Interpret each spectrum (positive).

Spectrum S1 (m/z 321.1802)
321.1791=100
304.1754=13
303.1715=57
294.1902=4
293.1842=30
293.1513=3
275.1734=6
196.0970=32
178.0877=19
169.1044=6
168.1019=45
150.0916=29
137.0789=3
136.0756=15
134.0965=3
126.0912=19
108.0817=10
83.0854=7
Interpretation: Likely formula C17H24N2O4 ([M+H]+, ion C17H25N2O4+). Observed at 3.4 min.
Fragment ions: m/z 83.0854 C6H11+; m/z 126.0912 C7H12NO+; m/z 134.0965 C9H12N+; m/z 136.0756 C8H10NO+; m/z 150.0916 C9H12NO+; m/z 168.1019 C9H14NO2+; m/z 196.0970 C10H14NO3+; m/z 293.1842 C16H25N2O3+ (loss of CO); m/z 303.1715 C17H23N2O3+ (loss of H2O); m/z 321.1791 C17H25N2O4+ precursor

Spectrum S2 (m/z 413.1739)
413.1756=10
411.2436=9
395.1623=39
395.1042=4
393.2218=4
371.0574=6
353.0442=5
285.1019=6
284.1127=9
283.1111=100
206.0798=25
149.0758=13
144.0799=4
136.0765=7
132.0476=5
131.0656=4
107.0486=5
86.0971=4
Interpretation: Likely formula C19H28N2O6S ([M+H]+, ion C19H29N2O6S+). Observed at 2.8 min.
Chance of each structure for C19H28N2O6S [M+H]+: CC(C)(CO)C(O)C(=O)NCCC(=O)NCCSC(=O)Cc1ccc(O)cc1 (in silico): 19%; something else: 81%
Fragment ions: m/z 86.0971 C5H12N+; m/z 107.0486 C7H7O+; m/z 132.0476 C5H10NOS+; m/z 206.0798 C11H12NO3+; m/z 283.1111 C13H19N2O3S+; m/z 395.1623 C19H27N2O5S+ (loss of H2O); m/z 413.1756 C19H29N2O6S+ precursor

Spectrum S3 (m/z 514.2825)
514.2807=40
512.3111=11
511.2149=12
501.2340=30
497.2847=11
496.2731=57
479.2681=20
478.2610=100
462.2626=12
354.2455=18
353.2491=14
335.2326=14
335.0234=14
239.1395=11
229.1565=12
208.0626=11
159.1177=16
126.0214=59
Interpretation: The ion is C26H44NO7S+. Likely class: Steroids and steroid derivatives. Observed at 3.8 min.
Chance of each structure for C26H43NO7S [M+H]+: 7-oxo-taurodeoxycholate, CC(CCC(=O)NCCS(=O)(=O)O)C1CCC2C3C(=O)CC4CC(O)CCC4(C)C3CC(O)C12C: 21%; something else: 79%
Fragment ions: m/z 126.0214 C2H8NO3S+; m/z 208.0626 C7H14NO4S+; m/z 353.2491 C21H37O2S+; m/z 354.2455 C20H36NO2S+; m/z 478.2610 C26H40NO5S+ (loss of 2 H2O); m/z 479.2681 C26H41NO5S+•; m/z 496.2731 C26H42NO6S+ (loss of H2O); m/z 514.2807 C26H44NO7S+ precursor

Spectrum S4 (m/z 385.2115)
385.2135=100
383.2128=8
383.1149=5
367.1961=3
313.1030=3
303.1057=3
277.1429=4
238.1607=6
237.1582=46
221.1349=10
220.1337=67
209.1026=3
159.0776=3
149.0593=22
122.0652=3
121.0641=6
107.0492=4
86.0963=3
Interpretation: The ion is C22H29N2O4+. Observed at 3.0 min.
Fragment ions: m/z 107.0492 C7H7O+; m/z 121.0641 C8H9O+; m/z 149.0593 C9H9O2+; m/z 220.1337 C13H18NO2+; m/z 237.1582 C13H21N2O2+; m/z 277.1429 C16H21O4+; m/z 385.2135 C22H29N2O4+ precursor

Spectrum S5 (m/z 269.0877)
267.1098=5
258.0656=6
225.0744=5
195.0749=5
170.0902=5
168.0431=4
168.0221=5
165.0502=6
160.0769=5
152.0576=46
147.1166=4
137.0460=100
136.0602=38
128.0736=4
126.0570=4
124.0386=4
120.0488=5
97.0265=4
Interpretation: The ion is C10H13N4O5+. Observed at 0.8 min.
Chance of each structure for C10H12N4O5 [M+H]+: Allopurinol riboside, OCC1OC(n2ncc3c(O)ncnc32)C(O)C1O: 26%; 2-(hydroxymethyl)-5-purin-9-yloxyoxolane-3,4-diol, OCC1OC(On2cnc3cncnc32)C(O)C1O: 18%; Inosine, O=c1nc[nH]c2c1ncn2C1OC(CO)C(O)C1O: 9%; something else: 47%
Fragment ions: m/z 136.0602 C4H10NO4+; m/z 137.0460 C5H5N4O+; m/z 152.0576 C7H8N2O2+•; m/z 165.0502 C4H9N2O5+

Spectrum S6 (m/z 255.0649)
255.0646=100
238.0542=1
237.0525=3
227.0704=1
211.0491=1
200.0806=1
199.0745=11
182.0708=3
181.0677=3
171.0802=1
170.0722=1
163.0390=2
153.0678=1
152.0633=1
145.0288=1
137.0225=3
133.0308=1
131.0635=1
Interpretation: The ion is C15H11O4+. Observed at 3.3 min.
Chance of each structure for C15H10O4 [M+H]+: Hispidol, O=C1C(=Cc2ccc(O)cc2)Oc2cc(O)ccc21: 10%; Daidzein, O=c1c(-c2ccc(O)cc2)coc2cc(O)ccc12: 5%; something else: 85%
Fragment ions: m/z 137.0225 C7H5O3+; m/z 145.0288 C9H5O2+; m/z 163.0390 C9H7O3+ (loss of C6H4O); m/z 170.0722 C12H10O+•; m/z 171.0802 C12H11O+ (loss of C3O3); m/z 199.0745 C13H11O2+ (loss of C2O2); m/z 227.0704 C14H11O3+ (loss of CO); m/z 255.0646 C15H11O4+ precursor

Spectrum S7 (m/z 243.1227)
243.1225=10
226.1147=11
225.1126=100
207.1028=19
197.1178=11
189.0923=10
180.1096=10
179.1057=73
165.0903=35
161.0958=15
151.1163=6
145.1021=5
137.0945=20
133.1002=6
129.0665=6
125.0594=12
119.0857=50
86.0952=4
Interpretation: Likely formula C12H18O5 ([M+H]+, ion C12H19O5+). Observed at 2.2 min.
Chance of each structure for C12H18O5 [M+H]+: O=C(O)CCC12CCCCC1(O)OC(=O)CC2: 10%; O=C(O)CCC1(CCC(=O)O)CCCCC1=O: 9%; O=C(O)CCCCC1C(=O)CCC1CC(=O)O (in silico): 7%; CC1CCC(CC(=O)O)C(CCC(=O)O)C1=O: 5%; 3-[3-(2-carboxyethyl)-2-oxocyclohexyl]propanoic acid, O=C(O)CCC1CCCC(CCC(=O)O)C1=O: 4%; something else: 65%
Fragment ions: m/z 119.0857 C9H11+; m/z 125.0594 C7H9O2+; m/z 133.1002 C10H13+; m/z 161.0958 C11H13O+ (loss of CH6O4); m/z 165.0903 C10H13O2+ (loss of C2H6O3); m/z 179.1057 C11H15O2+ (loss of CH2O2 + H2O); m/z 197.1178 C11H17O3+ (loss of CH2O2); m/z 225.1126 C12H17O4+ (loss of H2O); m/z 243.1225 C12H19O5+ precursor

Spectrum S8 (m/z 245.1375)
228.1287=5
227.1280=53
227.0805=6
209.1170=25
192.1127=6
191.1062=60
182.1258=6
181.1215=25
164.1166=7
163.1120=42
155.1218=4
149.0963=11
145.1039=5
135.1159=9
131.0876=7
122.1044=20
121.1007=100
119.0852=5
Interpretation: Likely formula C12H20O5 ([M+H]+, ion C12H21O5+). Observed at 2.2 min.
Fragment ions: m/z 119.0852 C9H11+; m/z 121.1007 C9H13+; m/z 135.1159 C10H15+; m/z 149.0963 C10H13O+ (loss of C2H8O4); m/z 163.1120 C11H15O+ (loss of CH6O4); m/z 181.1215 C11H17O2+ (loss of CH2O2 + H2O); m/z 191.1062 C12H15O2+ (loss of 3 H2O); m/z 209.1170 C12H17O3+ (loss of 2 H2O); m/z 227.1280 C12H19O4+ (loss of H2O)

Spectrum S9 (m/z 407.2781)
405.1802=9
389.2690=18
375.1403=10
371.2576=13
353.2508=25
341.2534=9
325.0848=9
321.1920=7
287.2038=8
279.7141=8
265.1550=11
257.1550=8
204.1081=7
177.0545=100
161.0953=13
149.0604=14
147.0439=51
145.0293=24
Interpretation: The ion is C24H39O5+. Observed at 3.5 min.
Fragment ions: m/z 147.0439 C9H7O2+; m/z 149.0604 C9H9O2+; m/z 161.0953 C11H13O+; m/z 177.0545 C10H9O3+; m/z 371.2576 C24H35O3+ (loss of 2 H2O); m/z 389.2690 C24H37O4+ (loss of H2O)

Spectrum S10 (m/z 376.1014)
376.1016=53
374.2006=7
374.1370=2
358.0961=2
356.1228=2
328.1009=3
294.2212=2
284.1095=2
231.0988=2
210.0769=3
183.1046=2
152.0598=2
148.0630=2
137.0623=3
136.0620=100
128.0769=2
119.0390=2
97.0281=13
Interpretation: Likely formula C12H18N5O7P ([M+H]+, ion C12H19N5O7P+). Observed at 1.2 min.
Chance of each structure for C12H18N5O7P [M+H]+: CCOP(=O)(O)OCC1OC(n2cnc3c(N)ncnc32)C(O)C1O: 26%; something else: 74%
Fragment ions: m/z 97.0281 C5H5O2+; m/z 136.0620 C5H6N5+; m/z 376.1016 C12H19N5O7P+ precursor

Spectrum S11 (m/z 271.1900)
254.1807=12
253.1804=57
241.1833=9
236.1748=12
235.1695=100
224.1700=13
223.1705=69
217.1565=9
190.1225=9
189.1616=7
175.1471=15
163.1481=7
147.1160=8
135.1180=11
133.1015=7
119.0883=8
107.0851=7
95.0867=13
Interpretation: The ion is C15H27O4+. This ion alone may not settle the call. Observed at 2.1 min.
Fragment ions: m/z 107.0851 C8H11+; m/z 133.1015 C10H13+; m/z 147.1160 C11H15+; m/z 163.1481 C12H19+; m/z 175.1471 C13H19+ (loss of C2H8O4); m/z 235.1695 C15H23O2+ (loss of 2 H2O); m/z 253.1804 C15H25O3+ (loss of H2O)

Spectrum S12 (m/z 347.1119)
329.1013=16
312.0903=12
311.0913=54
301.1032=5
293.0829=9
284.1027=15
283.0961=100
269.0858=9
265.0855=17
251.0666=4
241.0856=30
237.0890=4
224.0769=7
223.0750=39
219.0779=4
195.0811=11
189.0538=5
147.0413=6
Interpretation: Likely formula C18H18O7 ([M+H]+, ion C18H19O7+). Observed at 2.7 min.
Fragment ions: m/z 189.0538 C11H9O3+; m/z 195.0811 C14H11O+; m/z 223.0750 C15H11O2+; m/z 241.0856 C15H13O3+; m/z 265.0855 C17H13O3+ (loss of CH6O4); m/z 283.0961 C17H15O4+ (loss of CH2O2 + H2O); m/z 284.1027 C17H16O4+•; m/z 311.0913 C18H15O5+ (loss of 2 H2O); m/z 329.1013 C18H17O6+ (loss of H2O)

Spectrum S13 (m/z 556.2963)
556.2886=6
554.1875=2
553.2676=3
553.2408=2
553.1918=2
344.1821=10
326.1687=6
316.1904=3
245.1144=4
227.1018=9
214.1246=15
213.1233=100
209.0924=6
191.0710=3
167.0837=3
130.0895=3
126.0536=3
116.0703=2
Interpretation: Likely formula C25H41N5O9 ([M+H]+, ion C25H42N5O9+). Observed at 1.8 min.
Chance of each structure for C25H41N5O9 [M+H]+: CC(=O)NC(C(=O)NC(C(=O)NC(C(=O)N1CCCC1C(=O)N1CCCC1C(=O)O)C(C)C)C(C)O)C(C)O (in silico): 21%; something else: 79%
Fragment ions: m/z 209.0924 C10H13N2O3+; m/z 213.1233 C10H17N2O3+; m/z 227.1018 C10H15N2O4+; m/z 344.1821 C15H26N3O6+

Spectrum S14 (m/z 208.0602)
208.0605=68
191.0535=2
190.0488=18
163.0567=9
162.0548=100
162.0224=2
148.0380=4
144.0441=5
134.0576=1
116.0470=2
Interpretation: The ion is C10H10NO4+. Observed at 1.6 min.
Fragment ions: m/z 144.0441 C9H6NO+ (loss of CH2O2 + H2O); m/z 162.0548 C9H8NO2+ (loss of CH2O2); m/z 190.0488 C10H8NO3+ (loss of H2O); m/z 208.0605 C10H10NO4+ precursor

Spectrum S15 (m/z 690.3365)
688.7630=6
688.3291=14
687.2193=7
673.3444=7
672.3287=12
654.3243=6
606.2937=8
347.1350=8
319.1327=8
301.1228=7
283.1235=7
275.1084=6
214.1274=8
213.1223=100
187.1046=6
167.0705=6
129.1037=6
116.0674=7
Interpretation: Best formula C37H42F3N7O3 as [M+H]+; not identified further. Observed at 2.8 min.
Fragment ions: m/z 167.0705 C9H11O3+; m/z 213.1223 C10H17N2O3+; m/z 606.2937 C35H39F3N3O3+ (loss of C2H4N4); m/z 672.3287 C37H41F3N7O2+ (loss of H2O)

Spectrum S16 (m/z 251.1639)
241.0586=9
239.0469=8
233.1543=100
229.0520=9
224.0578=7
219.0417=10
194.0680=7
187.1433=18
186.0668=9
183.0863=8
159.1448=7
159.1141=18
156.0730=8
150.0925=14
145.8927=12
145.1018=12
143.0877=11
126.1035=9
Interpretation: The ion is C15H23O3+. Observed at 2.9 min.
Chance of each structure for C15H22O3 [M+H]+: CC1C(=O)OC2C1CCC1(C)CCC(=O)C(C)C21: 20%; Pentalenic acid, CC1CCC2C(C(=O)O)=CC3C(O)C(C)(C)CC123: 17%; 1-deoxy-11beta-hydroxypentalenic acid, CC1C(O)CC2C(C(=O)O)=CC3CC(C)(C)CC321: 4%; something else: 59%
Fragment ions: m/z 145.1018 C11H13+; m/z 233.1543 C15H21O2+ (loss of H2O)

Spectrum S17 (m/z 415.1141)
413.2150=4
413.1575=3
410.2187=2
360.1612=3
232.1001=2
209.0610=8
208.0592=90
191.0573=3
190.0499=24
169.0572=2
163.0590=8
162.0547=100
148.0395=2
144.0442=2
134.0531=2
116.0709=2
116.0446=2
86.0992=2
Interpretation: The ion is C20H19N2O8+. Observed at 1.6 min.
Fragment ions: m/z 162.0547 C9H8NO2+; m/z 190.0499 C10H8NO3+; m/z 208.0592 C10H10NO4+

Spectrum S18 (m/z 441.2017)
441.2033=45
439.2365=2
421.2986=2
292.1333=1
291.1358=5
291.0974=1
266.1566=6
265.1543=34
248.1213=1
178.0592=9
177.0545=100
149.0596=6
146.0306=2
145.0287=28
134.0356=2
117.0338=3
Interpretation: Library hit: Diferuloyl putrescine; C24H28N2O6; [M+H]+; COc1cc(C=CC(=O)NCCCCNC(=O)C=Cc2ccc(O)c(OC)c2)ccc1O. No standard was run, so an isomer is possible. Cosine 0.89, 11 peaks. Observed at 3.4 min.
Fragment ions: m/z 117.0338 C8H5O+; m/z 145.0287 C9H5O2+; m/z 149.0596 C9H9O2+; m/z 177.0545 C10H9O3+ feruloyl acylium; m/z 265.1543 C14H21N2O3+; m/z 292.1333 C19H18NO2+; m/z 441.2033 C24H29N2O6+ precursor

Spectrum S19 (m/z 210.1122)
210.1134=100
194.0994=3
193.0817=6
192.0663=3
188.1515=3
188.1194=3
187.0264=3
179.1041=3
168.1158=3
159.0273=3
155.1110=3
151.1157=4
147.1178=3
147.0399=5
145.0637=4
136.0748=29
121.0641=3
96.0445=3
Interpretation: The ion is C11H16NO3+. Observed at 1.5 min.
Chance of each structure for C11H15NO3 [M+H]+: Tyrosine ethyl ester, CCOC(=O)C(N)Cc1ccc(O)cc1: 22%; something else: 78%
Fragment ions: m/z 96.0445 C5H6NO+; m/z 121.0641 C8H9O+ (loss of C3H7NO2); m/z 136.0748 C8H10NO+ (loss of C3H6O2); m/z 145.0637 C10H9O+ (loss of CH7NO2); m/z 210.1134 C11H16NO3+ precursor

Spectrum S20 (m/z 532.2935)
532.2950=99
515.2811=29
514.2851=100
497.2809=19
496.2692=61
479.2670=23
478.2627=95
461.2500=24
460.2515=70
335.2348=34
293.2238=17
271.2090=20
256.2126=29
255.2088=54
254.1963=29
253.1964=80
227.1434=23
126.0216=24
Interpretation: Likely formula C26H45NO8S ([M+H]+, ion C26H46NO8S+). Likely class: Steroids and steroid derivatives. Observed at 3.8 min.
Fragment ions: m/z 126.0216 C2H8NO3S+; m/z 227.1434 C16H19O+; m/z 271.2090 C16H31OS+; m/z 335.2348 C24H31O+; m/z 460.2515 C26H38NO4S+ (loss of H8O4); m/z 478.2627 C26H40NO5S+ (loss of 3 H2O); m/z 497.2809 C26H43NO6S+•; m/z 514.2851 C26H44NO7S+ (loss of H2O); m/z 532.2950 C26H46NO8S+ precursor

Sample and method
MS platform: maXis
Preparation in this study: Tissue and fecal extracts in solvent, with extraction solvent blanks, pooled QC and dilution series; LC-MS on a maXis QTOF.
Run type: pooled QC
Study: CalTech murine model autism study
Keywords: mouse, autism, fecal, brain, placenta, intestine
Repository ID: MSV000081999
